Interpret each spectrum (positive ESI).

{"spectrum_id": "S1", "precursor_mz": 584.4885, "z": "1+", "ms2": [[76.040, 100, "C2H6NO2+"], [81.070, 14, "C6H9+"], [83.086, 17, "C6H11+"], [90.055, 10, "C3H8NO2+"], [93.964, 4], [94.985, 4], [95.086, 13, "C7H11+"], [97.101, 13, "C7H13+"], [107.086, 5, "C8H11+"], [109.101, 14, "C8H13+"], [111.117, 5, "C8H15+"], [117.849, 4], [121.101, 18, "C9H13+"], [123.117, 8, "C9H15+"], [135.117, 15, "C10H15+"], [149.132, 10, "C11H17+"], [219.210, 5, "C16H27+"], [223.205, 6, "C15H27O+"], [233.227, 8, "C17H29+"], [266.732, 4], [298.238, 23, "C17H32NO3+"], [312.253, 26, "C18H34NO3+"], [326.269, 32, "C19H36NO3+"], [330.263, 7, "C18H36NO4+"], [344.276, 6]]}
Interpretation: C34H66NO6+; most likely C34H65NO6 as [M+H]+. No structure assigned. Observed at 11.6 min.

{"spectrum_id": "S2", "precursor_mz": 612.5201, "z": "1+", "ms2": [[79.054, 5, "C6H7+"], [81.070, 12, "C6H9+"], [82.065, 3], [83.086, 5, "C6H11+"], [90.055, 5, "C3H8NO2+"], [91.055, 7, "C7H7+"], [93.070, 10, "C7H9+"], [95.086, 16, "C7H11+"], [97.101, 5, "C7H13+"], [105.070, 4], [107.085, 5, "C8H11+"], [109.101, 5, "C8H13+"], [119.086, 4, "C9H11+"], [121.101, 8, "C9H13+"], [133.101, 5, "C10H13+"], [135.117, 6, "C10H15+"], [245.226, 4, "C18H29+"], [250.253, 19, "C17H32N+"], [262.253, 100, "C18H32N+"], [272.258, 9, "C16H34NO2+"], [280.264, 30, "C18H34NO+"], [298.274, 17, "C18H36NO2+"], [344.279, 3], [504.477, 4, "C33H62NO2+"], [516.476, 10, "C34H62NO2+"], [534.488, 91, "C34H64NO3+"], [552.498, 34, "C34H66NO4+"], [594.509, 23, "C36H68NO5+"]]}
Interpretation: C36H70NO6+; most likely C36H69NO6 as [M+H]+. No structure assigned. Observed at 11.3 min.

{"spectrum_id": "S3", "precursor_mz": 654.5297, "z": "1+", "ms2": [[79.054, 5, "C6H7+"], [81.070, 12, "C6H9+"], [82.065, 8, "C5H8N+"], [83.086, 5, "C6H11+"], [91.054, 10, "C7H7+"], [93.070, 6, "C7H9+"], [95.085, 12, "C7H11+"], [97.101, 4, "C7H13+"], [105.070, 6, "C8H9+"], [107.085, 4], [109.101, 7, "C8H13+"], [119.085, 7, "C9H11+"], [121.101, 8, "C9H13+"], [133.101, 8, "C10H13+"], [147.117, 6, "C11H15+"], [161.133, 3], [245.226, 7, "C18H29+"], [262.253, 100, "C18H32N+"], [272.258, 7, "C16H34NO2+"], [280.264, 13, "C18H34NO+"], [296.258, 3], [326.270, 3], [340.284, 4], [516.478, 18, "C34H62NO2+"], [534.488, 47, "C34H64NO3+"], [576.499, 24, "C36H66NO4+"], [594.509, 17, "C36H68NO5+"], [636.521, 11, "C38H70NO6+"]]}
Interpretation: C38H72NO7+; most likely C38H71NO7 as [M+H]+. No structure assigned. Observed at 11.7 min.

{"spectrum_id": "S4", "precursor_mz": 586.5045, "z": "1+", "ms2": [[79.055, 6, "C6H7+"], [81.070, 11, "C6H9+"], [83.086, 5, "C6H11+"], [90.055, 8, "C3H8NO2+"], [93.070, 10, "C7H9+"], [95.086, 10, "C7H11+"], [97.101, 4, "C7H13+"], [107.086, 5, "C8H11+"], [109.101, 10, "C8H13+"], [111.117, 3], [121.101, 6, "C9H13+"], [123.117, 4], [135.117, 8, "C10H15+"], [219.212, 3], [224.237, 13, "C15H30N+"], [236.237, 86, "C16H30N+"], [241.897, 4], [250.253, 10, "C17H32N+"], [254.247, 29, "C16H32NO+"], [264.270, 4, "C18H34N+"], [268.263, 5, "C17H34NO+"], [272.258, 21, "C16H34NO2+"], [419.943, 3], [478.460, 7, "C31H60NO2+"], [490.464, 20], [508.473, 100, "C32H62NO3+"], [526.482, 34, "C32H64NO4+"], [568.492, 23, "C34H66NO5+"]]}
Interpretation: C34H68NO6+; most likely C34H67NO6 as [M+H]+. No structure assigned. Observed at 11.3 min.

{"spectrum_id": "S5", "precursor_mz": 596.4889, "z": "1+", "ms2": [[85.101, 3], [101.023, 2], [109.101, 2], [119.086, 7, "C9H11+"], [123.044, 2], [137.096, 6, "C9H13O+"], [151.039, 26, "C8H7O3+"], [151.112, 4], [153.091, 3], [169.050, 14, "C8H9O4+"], [179.107, 40, "C11H15O2+"], [207.102, 100, "C12H15O3+"], [209.153, 18, "C13H21O2+"], [225.112, 37, "C12H17O4+"], [477.394, 40, "C30H53O4+"]]}
Interpretation: C35H66NO6+; most likely C35H62O6 as [M+NH4]+. No structure assigned. Observed at 11.4 min.

{"spectrum_id": "S6", "precursor_mz": 427.3780, "z": "1+", "ms2": [[79.054, 2], [81.070, 9, "C6H9+"], [87.005, 2], [93.070, 4], [95.086, 3], [97.065, 6, "C6H9O+"], [97.101, 5, "C7H13+"], [111.117, 3], [121.101, 17, "C9H13+"], [139.111, 33, "C9H15O+"], [149.097, 3], [157.123, 3], [174.061, 2], [185.117, 9, "C10H17O3+"], [193.878, 3], [203.128, 100, "C10H19O4+"]]}
Interpretation: C26H51O4+; most likely C26H50O4 as [M+H]+. No structure assigned. Likely class: Fatty Acyls. Observed at 10.9 min.
Structure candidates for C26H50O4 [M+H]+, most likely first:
- 23% bis (2ethylhexyl) sebacate, CCCCC(CC)COC(=O)CCCCCCCCC(=O)OCC(CC)CCCC
- 9% Dioctyl sebacate, CCCCCCCCOC(=O)CCCCCCCCC(=O)OCCCCCCCC
- 5% 10-O-(2-ethylhexyl) 1-O-octyl decanedioate, CCCCCCCCOC(=O)CCCCCCCCC(=O)OCC(CC)CCCC
- 4% bis(6-methylheptyl) decanedioate, CC(C)CCCCCOC(=O)CCCCCCCCC(=O)OCCCCCC(C)C
- 59% something else

{"spectrum_id": "S7", "precursor_mz": 418.2953, "z": "1+", "ms2": [[95.086, 4], [109.101, 15, "C8H13+"], [125.096, 5, "C8H13O+"], [131.049, 13, "C9H7O+"], [139.075, 11, "C8H11O2+"], [149.132, 13, "C11H17+"], [151.148, 10, "C11H19+"], [153.091, 3], [167.143, 10, "C11H19O+"], [187.112, 19, "C13H15O+"], [195.138, 100, "C12H19O2+"], [271.134, 4], [327.195, 56], [345.208, 4], [383.257, 15, "C25H35O3+"], [388.202, 3]]}
Interpretation: C25H40NO4+; most likely C25H36O4 as [M+NH4]+. No structure assigned. Observed at 10.6 min.

{"spectrum_id": "S8", "precursor_mz": 403.3322, "z": "1+", "ms2": [[105.034, 7, "C7H5O+"], [127.997, 6], [147.091, 15, "C9H11N2+"], [148.076, 100, "C9H10NO+"], [165.102, 33, "C9H13N2O+"], [214.209, 5], [257.315, 5], [281.295, 30, "C18H37N2+"], [282.282, 10], [359.139, 6]]}
Interpretation: C25H43N2O2+; most likely C25H42N2O2 as [M+H]+. No structure assigned. Observed at 11.4 min.

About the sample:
Mass spectrometer: Q Exactive
This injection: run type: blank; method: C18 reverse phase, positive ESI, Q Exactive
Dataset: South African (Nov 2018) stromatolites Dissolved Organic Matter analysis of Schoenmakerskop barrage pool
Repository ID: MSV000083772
